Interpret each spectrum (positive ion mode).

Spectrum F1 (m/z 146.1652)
large (over 40%): 72.0809 [C4H10N+ loss of C3H10N2] | medium (10 to 40%): 112.1120, 129.1387 [C7H17N2+ loss of NH3], 123.9647 | small (up to 10%): 146.1654 [C7H20N3+ precursor], 121.9665, 128.0995, 75.0917 [C3H11N2+ loss of C4H9N], 128.0704, 100.0759
Interpretation: spermidine, NCCCCNCCCN or a close isomer (C7H19N3, [M+H]+). Class: Organonitrogen compounds. Observed at 0.3 min.
Possible structures for C7H19N3 [M+H]+ (probability): 0.46 spermidine, NCCCCNCCCN; 0.54 something else

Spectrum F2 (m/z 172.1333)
large (over 40%): 109.1012 [C8H13+ loss of CH5NO2], 67.0544 [C5H7+ loss of C4H11NO2] | medium (10 to 40%): 155.0703, 127.0753 [C7H11O2+ loss of C2H7N] | small (up to 10%): 83.0855 [C6H11+ loss of C3H7NO2], 81.0699 [C6H9+ loss of C3H9NO2], 95.0855 [C7H11+ loss of C2H7NO2], 55.0546 [C4H7+ loss of C5H11NO2], 59.0494 [C3H7O+ loss of C6H11NO], 119.0854 [C9H11+ loss of 2 H2O + NH3]
Interpretation: Ion formula C9H18NO2+; adduct and structure open. Observed at 0.9 min.

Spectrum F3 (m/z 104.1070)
large (over 40%): 104.1070 [C5H14NO+ precursor], 58.0655 [C3H8N+ loss of C2H6O] | medium (10 to 40%): 60.0811 [C3H10N+ loss of C2H4O] | small (up to 10%): 87.0442, 86.0601, 56.0497 [C3H6N+ loss of C2H8O], 99.0468, 54.0104
Interpretation: Ion formula C5H14NO+; adduct and structure open. Class: Organonitrogen compounds. Observed at 0.9 min.

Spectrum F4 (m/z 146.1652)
large (over 40%): 72.0809 [C4H10N+ from *CCCCN] | medium (10 to 40%): 112.1120, 123.9644 | small (up to 10%): 146.1652 [C7H20N3+ precursor], 129.1387 [C7H17N2+ loss of NH3], 100.0758, 64.9275, 121.9663, 58.0654 [C3H8N+ loss of C4H12N2], 75.0916 [C3H11N2+ loss of C4H9N]
Interpretation: spermidine, C7H19N3, [M+H]+, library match (level 2). SMILES NCCCCNCCCN A positional isomer or stereoisomer could give the same spectrum. Class: Organic nitrogen compounds > Organonitrogen compounds. Observed at 1.1 min.

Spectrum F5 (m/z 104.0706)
large (over 40%): 58.0655 [C3H8N+ loss of CH2O2] | medium (10 to 40%): 60.0811 [C3H10N+ loss of CO2], 104.0706 [C4H10NO2+ precursor], 87.0441 [C4H7O2+ loss of NH3], 86.0600 [C4H8NO+ loss of H2O] | small (up to 10%): 56.0496 [C3H6N+ loss of CH4O2], 84.0920, 54.0784
Interpretation: Ion formula C4H10NO2+; adduct and structure open. Observed at 1.7 min.

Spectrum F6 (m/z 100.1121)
large (over 40%): 83.0855 [C6H11+ loss of NH3], 55.0546 [C4H7+ loss of C2H7N] | medium (10 to 40%): 100.1121 [C6H14N+ precursor]
Interpretation: Ion formula C6H14N+; adduct and structure open. Observed at 2.8 min.

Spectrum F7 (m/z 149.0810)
large (over 40%): 87.0441 [C4H7O2+ loss of C2H6O2] | medium (10 to 40%): 59.0493 [C3H7O+ loss of C3H6O3], 73.0648 [C4H9O+ loss of C2H4O3], 105.0331, 108.0838 | small (up to 10%): 149.0801 [C6H13O4+ precursor], 90.0736, 57.9395, 56.0309
Interpretation: Likely formula C6H12O4 ([M+H]+, ion C6H13O4+). Observed at 2.9 min.

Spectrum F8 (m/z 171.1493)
large (over 40%): 89.0709 [C3H9N2O+ loss of C6H10], 72.0445 [C3H6NO+ loss of C6H13N], 171.1493 [C9H19N2O+ precursor] | medium (10 to 40%): 83.0855 [C6H11+ loss of C3H8N2O] | small (up to 10%): 55.0545 [C4H7+ loss of C5H12N2O], 163.1145
Interpretation: Likely formula C9H18N2O ([M+H]+, ion C9H19N2O+). Observed at 2.9 min.
Possible structures for C9H18N2O [M+H]+ (probability): 0.14 3-Cyclohexyl-1,1-dimethylurea, CN(C)C(=O)NC1CCCCC1; 0.86 something else

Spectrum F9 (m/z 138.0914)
large (over 40%): 138.0918 [C8H12NO+ precursor] | medium (10 to 40%): 121.0647 [C8H9O+ loss of NH3] | small (up to 10%): 109.0518 [C6H7NO+•], 85.0918, 95.0658, 56.0498 [C3H6N+ loss of C5H6O]
Interpretation: Likely formula C8H11NO ([M+H]+, ion C8H12NO+). Observed at 3.0 min.
Possible structures for C8H11NO [M+H]+ (probability): 0.30 Tyramine, NCCc1ccc(O)cc1; 0.05 1-(furan-3-yl)-2-methylprop-2-en-1-amine, C=C(C)C(N)c1ccoc1; 0.03 m-Tyramine, NCCc1cccc(O)c1; 0.62 something else

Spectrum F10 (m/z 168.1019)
large (over 40%): 89.0597 | medium (10 to 40%): 151.0964, 126.0555 [C6H8NO2+ loss of C3H6], 103.0769 | small (up to 10%): 107.0702, 168.1022 [C9H14NO2+ precursor], 86.0602 [C4H8NO+ loss of C5H6O], 150.0911 [C9H12NO+ loss of H2O], 103.8736, 109.1009 [C8H13+ loss of CHNO2]
Interpretation: Ion formula C9H14NO2+; adduct and structure open. Observed at 3.0 min.

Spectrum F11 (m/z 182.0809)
large (over 40%): 59.0494 [C3H7O+ loss of C6H5NO2], 103.0753, 182.0813 [C9H12NO3+ precursor] | medium (10 to 40%): 89.0598 [C4H9O2+ loss of C5H3NO], 154.0865 [C8H12NO2+ loss of CO], 100.1123, 136.0757 [C8H10NO+ loss of CH2O2], 83.0856 [C6H11+ loss of C3HNO3], 93.0697 [C7H9+ loss of C2H3NO3], 98.0601 [C5H8NO+ loss of C4H4O2]
Interpretation: Ion formula C9H12NO3+; adduct and structure open. Observed at 3.2 min.

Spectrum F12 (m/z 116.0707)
large (over 40%): 70.0652 [C4H8N+ pyrrolinium (proline/pyrrolidine immonium)] | medium (10 to 40%): 116.0707 [C5H10NO2+ precursor] | small (up to 10%): 74.0964, 59.0495, 79.0542, 58.0655, 58.0290, 98.0876, 81.0609, 57.0702
Interpretation: Best structure, with high confidence: Proline, O=C(O)C1CCCN1 (C5H9NO2, [M+H]+). Observed at 3.3 min.
Possible structures for C5H9NO2 [M+H]+ (probability): 0.90 Proline, O=C(O)C1CCCN1; 0.10 something else

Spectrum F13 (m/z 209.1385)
large (over 40%): 107.0703 [C4H11O3+ loss of C5H10O2], 89.0597 [C4H9O2+ loss of C5H12O3], 87.0441 [C4H7O2+ loss of C5H14O3] | medium (10 to 40%): 59.0494 [C3H7O+ loss of C6H14O4], 60.0527, 104.0788 | small (up to 10%): 103.0753 [C5H11O2+ loss of C4H10O3], 90.0629, 130.0861, 82.9196
Interpretation: Likely formula C9H20O5 ([M+H]+, ion C9H21O5+). Class: Organooxygen compounds. Observed at 3.3 min.
Possible structures for C9H20O5 [M+H]+ (probability): 0.43 COCCOCCOCCOCCO; 0.03 3-[2-[2-(2-hydroxyethoxy)ethoxy]ethoxy]propan-1-ol, OCCCOCCOCCOCCO (in silico); 0.54 something else

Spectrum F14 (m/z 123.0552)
large (over 40%): 123.0553 [C6H7N2O+ precursor] | medium (10 to 40%): 80.0494 [C5H6N+ loss of HNCO] | small (up to 10%): 105.0740, 95.0602 [C5H7N2+ loss of CO], 81.0699
Interpretation: Likely formula C6H6N2O ([M+H]+, ion C6H7N2O+). Observed at 3.3 min.
Possible structures for C6H6N2O [M+H]+ (probability): 0.34 Isonicotinamide, NC(=O)c1ccncc1; 0.66 something else

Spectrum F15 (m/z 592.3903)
large (over 40%): 89.0597 [C4H9O2+] | medium (10 to 40%): 133.0860 [C6H13O3+], 99.0804 [C6H11O+], 87.0441 [C4H7O2+] | small (up to 10%): 81.0699 [C6H9+], 73.0284 [C3H5O2+], 99.0441 [C5H7O2+], 69.0700, 130.0866, 143.1068
Interpretation: Likely formula C26H54O13 ([M+NH4]+, ion C26H58NO13+). Class: Organooxygen compounds. Observed at 3.3 min.

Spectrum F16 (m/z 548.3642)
large (over 40%): 89.0597 [C4H9O2+] | medium (10 to 40%): 133.0860 [C6H13O3+], 99.0805 [C6H11O+], 87.0441 [C4H7O2+] | small (up to 10%): 81.0699 [C6H9+], 99.0440 [C5H7O2+], 73.0284 [C3H5O2+], 69.0700 [C5H9+], 143.1063, 130.0863
Interpretation: Likely formula C24H50O12 ([M+NH4]+, ion C24H54NO12+). Class: Organooxygen compounds. Observed at 3.3 min.

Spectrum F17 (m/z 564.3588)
large (over 40%): 89.0597 [C4H9O2+ from *CCOCCO] | medium (10 to 40%): 133.0859 [C6H13O3+ from *CCOCCOCCO], 87.0441 [C4H7O2+] | small (up to 10%): 130.0866, 73.0648, 107.0703
Interpretation: Best structure, with high confidence: dodecaethylene glycol, OCCOCCOCCOCCOCCOCCOCCOCCOCCOCCOCCOCCO (C24H50O13, [M+NH4]+). Class: Organooxygen compounds. Observed at 3.3 min.
Possible structures for C24H50O13 [M+NH4]+ (probability): 0.95 dodecaethylene glycol, OCCOCCOCCOCCOCCOCCOCCOCCOCCOCCOCCOCCO; 0.05 something else

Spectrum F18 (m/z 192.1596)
large (over 40%): 174.1490 [C9H20NO2+ loss of H2O], 98.0965 [C6H12N+ loss of C3H10O3], 192.1596 [C9H22NO3+ precursor] | medium (10 to 40%): 156.1384 [C9H18NO+ loss of 2 H2O], 116.1071 [C6H14NO+ loss of C3H8O2], 59.0495 [C3H7O+ loss of C6H15NO2] | small (up to 10%): 114.0913 [C6H12NO+ loss of C3H10O2], 55.0545, 138.1277 [C9H16N+ loss of 3 H2O], 81.0699 [C6H9+ loss of C3H13NO3]
Interpretation: [M+H]+, C9H21NO3, CC(O)CN(CC(C)O)CC(C)O, Triisopropanolamine [level 2] No standard was run, so an isomer is possible. Observed at 3.4 min.

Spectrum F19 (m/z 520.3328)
large (over 40%): 89.0597 [C4H9O2+] | medium (10 to 40%): 133.0860 [C6H13O3+], 90.0631 | small (up to 10%): 87.0442 [C4H7O2+], 134.0894, 130.0862, 73.0649 [C4H9O+], 88.0473, 184.0723, 177.1129 [C8H17O4+]
Interpretation: Formula C22H46O12, ion [M+NH4]+. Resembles undecaethylene glycol (C(COCCOCCOCCOCCOCCOCCOCCOCCO)OCCOCCO) but not peak for peak; possibly an isomer. Class: Organooxygen compounds. Observed at 3.4 min.

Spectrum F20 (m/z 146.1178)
large (over 40%): 72.0809 [C4H10N+ loss of C3H6O2], 86.0600 [C4H8NO+ loss of C3H8O], 98.0964 [C6H12N+ loss of CH4O2] | medium (10 to 40%): 146.1182 [C7H16NO2+ precursor], 116.1070 [C6H14NO+ loss of CH2O], 112.1122, 129.0656, 100.0760 [C5H10NO+ loss of C2H6O] | small (up to 10%): 123.9642, 114.0549
Interpretation: Ion formula C7H16NO2+; adduct and structure open. Observed at 3.5 min.

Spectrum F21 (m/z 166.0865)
large (over 40%): 120.0808 [C8H10N+ loss of CH2O2] | medium (10 to 40%): 124.0868, 87.0440 [C4H7O2+ loss of C5H5N], 166.0857 [C9H12NO2+ precursor] | small (up to 10%): 59.0493 [C3H7O+ loss of C6H5NO], 57.0786
Interpretation: Likely formula C9H11NO2 ([M+H]+, ion C9H12NO2+). Observed at 3.6 min.
Possible structures for C9H11NO2 [M+H]+ (probability): 0.27 Phenylalanine, NC(Cc1ccccc1)C(=O)O; 0.73 something else

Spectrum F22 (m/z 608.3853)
large (over 40%): 89.0597 [C4H9O2+ from *CCOCCO] | medium (10 to 40%): 133.0861 [C6H13O3+ from *CCOCCOCCO], 87.0442 [C4H7O2+] | small (up to 10%): 73.0649, 130.0865, 131.0704, 107.0705
Interpretation: Best structure, with high confidence: HO-PEG13-OH, OCCOCCOCCOCCOCCOCCOCCOCCOCCOCCOCCOCCOCCO (C26H54O14, [M+NH4]+). Class: Organooxygen compounds. Observed at 3.7 min.
Possible structures for C26H54O14 [M+NH4]+ (probability): 0.96 HO-PEG13-OH, OCCOCCOCCOCCOCCOCCOCCOCCOCCOCCOCCOCCOCCO; 0.04 something else

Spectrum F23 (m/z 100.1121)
large (over 40%): 83.0855 [C6H11+ loss of NH3], 55.0546 [C4H7+ loss of C2H7N] | medium (10 to 40%): 100.1121 [C6H14N+ precursor] | small (up to 10%): 58.0290, 69.0337, 82.0651, 98.0597, 76.0851, 59.0243, 79.9408
Interpretation: Ion formula C6H14N+; adduct and structure open. Observed at 3.7 min.

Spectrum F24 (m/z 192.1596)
large (over 40%): 174.1490 [C9H20NO2+ loss of H2O], 98.0965 [C6H12N+ loss of C3H10O3], 192.1597 [C9H22NO3+ precursor] | medium (10 to 40%): 116.1070 [C6H14NO+ loss of C3H8O2], 156.1387 [C9H18NO+ loss of 2 H2O], 59.0494 [C3H7O+ loss of C6H15NO2] | small (up to 10%): 134.1177, 58.0655, 81.0698 [C6H9+ loss of C3H13NO3], 114.0913 [C6H12NO+ loss of C3H10O2]
Interpretation: [M+H]+ of Triisopropanolamine (C9H21NO3); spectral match. CC(O)CN(CC(C)O)CC(C)O. Observed at 3.8 min.

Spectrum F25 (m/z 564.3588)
large (over 40%): 89.0597 [C4H9O2+ from *CCOCCO] | medium (10 to 40%): 133.0859 [C6H13O3+ from *CCOCCOCCO], 87.0441 [C4H7O2+] | small (up to 10%): 130.0864, 73.0648, 107.0699, 177.1126
Interpretation: Best structure, with high confidence: dodecaethylene glycol, OCCOCCOCCOCCOCCOCCOCCOCCOCCOCCOCCOCCO (C24H50O13, [M+NH4]+). Class: Organooxygen compounds. Observed at 4.0 min.
Possible structures for C24H50O13 [M+NH4]+ (probability): 0.95 dodecaethylene glycol, OCCOCCOCCOCCOCCOCCOCCOCCOCCOCCOCCOCCO; 0.05 something else

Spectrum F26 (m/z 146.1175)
large (over 40%): 72.0809 [C4H10N+ loss of C3H6O2] | medium (10 to 40%): 86.0601 [C4H8NO+ loss of C3H8O], 98.0967 [C6H12N+ loss of CH4O2], 112.1120, 123.9645, 146.1178 [C7H16NO2+ precursor], 121.9662, 116.1071 [C6H14NO+ loss of CH2O], 129.1388, 122.9696
Interpretation: Ion formula C7H16NO2+; adduct and structure open. Observed at 4.1 min.

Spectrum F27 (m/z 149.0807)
large (over 40%): 87.0441 [C4H7O2+ loss of C2H6O2] | medium (10 to 40%): 59.0494 [C3H7O+ loss of C3H6O3], 90.0734 | small (up to 10%): 149.0823 [C6H13O4+ precursor], 89.0597 [C4H9O2+ loss of C2H4O2], 139.0262, 91.0575, 73.0648 [C4H9O+ loss of C2H4O3]
Interpretation: Likely formula C6H12O4 ([M+H]+, ion C6H13O4+). Observed at 4.3 min.

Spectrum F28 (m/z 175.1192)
large (over 40%): 87.0441 [C4H7O2+ loss of C2H8N4] | medium (10 to 40%): 70.0652 [C4H8N+ loss of C2H7N3O2], 116.0707 [C5H10NO2+ loss of CH5N3], 59.0495 [C3H7O+ loss of C3H8N4O], 98.0601 [C5H8NO+ loss of CH7N3O], 125.0350 | small (up to 10%): 60.0560, 175.1191 [C6H15N4O2+ precursor], 130.0978 [C5H12N3O+ loss of CH3NO], 101.0712 [C4H9N2O+ loss of C2H6N2O]
Interpretation: Likely formula C6H14N4O2 ([M+H]+, ion C6H15N4O2+). Observed at 4.9 min.
Possible structures for C6H14N4O2 [M+H]+ (probability): 0.24 Arginine, NC(N)=NCCCC(N)C(=O)O; 0.76 something else

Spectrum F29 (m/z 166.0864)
large (over 40%): 120.0809 [C8H10N+ loss of CH2O2] | medium (10 to 40%): 87.0441 [C4H7O2+ loss of C5H5N], 124.0507, 142.0610, 124.0869, 149.0457 | small (up to 10%): 138.1027, 148.0754 [C9H10NO+ loss of H2O], 59.0495 [C3H7O+ loss of C6H5NO], 73.0647 [C4H9O+ loss of C5H3NO]
Interpretation: Likely formula C9H11NO2 ([M+H]+, ion C9H12NO2+). Observed at 5.8 min.

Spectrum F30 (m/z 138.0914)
large (over 40%): 138.0921 [C8H12NO+ precursor] | medium (10 to 40%): 121.0647 [C8H9O+ loss of NH3], 121.0399, 94.0651 [C6H8N+ loss of C2H4O] | small (up to 10%): 136.0802
Interpretation: Likely formula C8H11NO ([M+H]+, ion C8H12NO+). Observed at 6.3 min.

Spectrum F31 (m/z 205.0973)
large (over 40%): 146.0601 [C9H8NO+ loss of C2H5NO], 188.0707 [C11H10NO2+ loss of NH3] | medium (10 to 40%): 144.0809 [C10H10N+ loss of CH3NO2], 118.0652 [C8H8N+ from *c1c[nH]c2ccccc12] | small (up to 10%): 159.0919 [C10H11N2+ tryptophan immonium], 170.0600 [C11H8NO+ loss of H2O + NH3], 132.0809 [C9H10N+ from *Cc1c[nH]c2ccccc12], 159.0556, 143.0734, 142.0657 [C10H8N+ loss of CH5NO2]
Interpretation: [M+H]+ of Tryptophan (C11H12N2O2); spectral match. c1ccc2c(CC(N)C(=O)O)c[nH]c2c1 A positional isomer or stereoisomer could give the same spectrum. Observed at 6.3 min.

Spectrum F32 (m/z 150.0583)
large (over 40%): 56.0499 [C3H6N+ loss of C2H6O2S], 104.0529 [C4H10NS+ loss of CH2O2], 133.0319 [C5H9O2S+ loss of NH3], 86.0511, 61.0109 [C2H5S+ loss of C3H7NO2] | medium (10 to 40%): 102.0551 [C4H8NO2+ loss of CH4S], 104.0615, 87.0264 [C4H7S+ loss of CH5NO2], 132.0564, 86.0963
Interpretation: Tentative: Methionine (C5H11NO2S, [M+H]+), CSCCC(N)C(=O)O, or a close isomer. Compound class: Carboxylic acids and derivatives. Observed at 6.6 min.

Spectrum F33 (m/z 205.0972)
large (over 40%): 146.0601 [C9H8NO+ loss of C2H5NO], 188.0708 [C11H10NO2+ loss of NH3] | medium (10 to 40%): 144.0810 [C10H10N+ loss of CH3NO2], 118.0651 [C8H8N+ from *c1c[nH]c2ccccc12] | small (up to 10%): 159.0917 [C10H11N2+ tryptophan immonium], 132.0808 [C9H10N+ from *Cc1c[nH]c2ccccc12], 170.0601 [C11H8NO+ loss of H2O + NH3], 73.0396, 100.0215, 61.0399
Interpretation: [M+H]+ of Tryptophan (C11H12N2O2); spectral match. NC(Cc1c[nH]c2ccccc12)C(=O)O. Observed at 6.7 min.

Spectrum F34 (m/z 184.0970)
large (over 40%): 142.0864 [C7H12NO2+ loss of C2H2O], 138.0917 [C8H12NO+ loss of CH2O2], 184.0956 [C9H14NO3+ precursor] | medium (10 to 40%): 70.0653 [C4H8N+ loss of C5H6O3], 96.0807 [C6H10N+ loss of C3H4O3], 114.0914 [C6H12NO+ loss of C3H2O2] | small (up to 10%): 166.0865 [C9H12NO2+ loss of H2O], 93.0698 [C7H9+ loss of C2H5NO3], 95.0854 [C7H11+ loss of C2H3NO3], 120.0809 [C8H10N+ loss of CH2O2 + H2O]
Interpretation: Likely formula C9H13NO3 ([M+H]+, ion C9H14NO3+). Observed at 6.7 min.

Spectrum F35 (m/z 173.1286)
large (over 40%): 86.0964 [C5H12N+ loss of C3H5NO2], 88.0216, 129.1014 [C6H13N2O+ loss of C2H4O], 87.0998 | medium (10 to 40%): 134.0271, 116.0706 [C5H10NO2+ loss of C3H7N], 88.1030, 70.0652 [C4H8N+ loss of C4H9NO2], 98.0601 [C5H8NO+ loss of C3H9NO] | small (up to 10%): 60.0559
Interpretation: Ion formula C8H17N2O2+; adduct and structure open. Observed at 6.7 min.

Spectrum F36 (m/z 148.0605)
large (over 40%): 84.0444 [C4H6NO+ loss of CH2O2 + H2O], 102.0550 [C4H8NO2+ loss of CH2O2], 74.0601 [C3H8NO+ loss of C2H2O3], 102.0914 | medium (10 to 40%): 58.0654 [C3H8N+ loss of C2H2O4], 56.0498 [C3H6N+ loss of C2H4O4], 74.0237 [C2H4NO2+ loss of C3H6O2], 130.0499 [C5H8NO3+ loss of H2O], 123.9644, 120.0115
Interpretation: Likely formula C5H9NO4 ([M+H]+, ion C5H10NO4+). Class: Carboxylic acids and derivatives. Observed at 6.9 min.
Possible structures for C5H9NO4 [M+H]+ (probability): 0.24 threo-beta-Methylaspartic acid, CC(C(=O)O)C(N)C(=O)O; 0.17 2-amino-4-hydroxy-3-oxopentanoic acid, CC(O)C(=O)C(N)C(=O)O; 0.06 2-formamido-3-hydroxybutanoic acid, CC(O)C(NC=O)C(=O)O; 0.03 glutamic acid, NC(CCC(=O)O)C(=O)O; 0.50 something else

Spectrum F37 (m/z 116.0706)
large (over 40%): 72.0809 [C4H10N+ loss of CO2] | medium (10 to 40%): 77.0701 | small (up to 10%): 55.0546 [C4H7+ loss of CH3NO2], 59.0732, 59.0599, 58.0654, 100.0761, 70.0650
Interpretation: Ion formula C5H10NO2+; adduct and structure open. Observed at 7.0 min.

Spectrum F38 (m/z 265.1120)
large (over 40%): 122.0713 [C6H8N3+ loss of C6H9NOS] | medium (10 to 40%): 144.0479 [C6H10NOS+ loss of C6H7N3], 118.0863 | small (up to 10%): 81.0448 [C4H5N2+ loss of C8H12N2OS], 265.1159, 84.0808
Interpretation: Ion formula C12H17N4OS+; adduct and structure open. Class: Diazines. Observed at 7.1 min.

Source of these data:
Sample origin: Mus musculus
MS platform: Q Exactive
Material: bone marrow-derived macrophages
Method: Q Exactive; 13C6-glucose labelling
Study: Hexokinase BMDM Metabolomics fully labeled carbon glucose
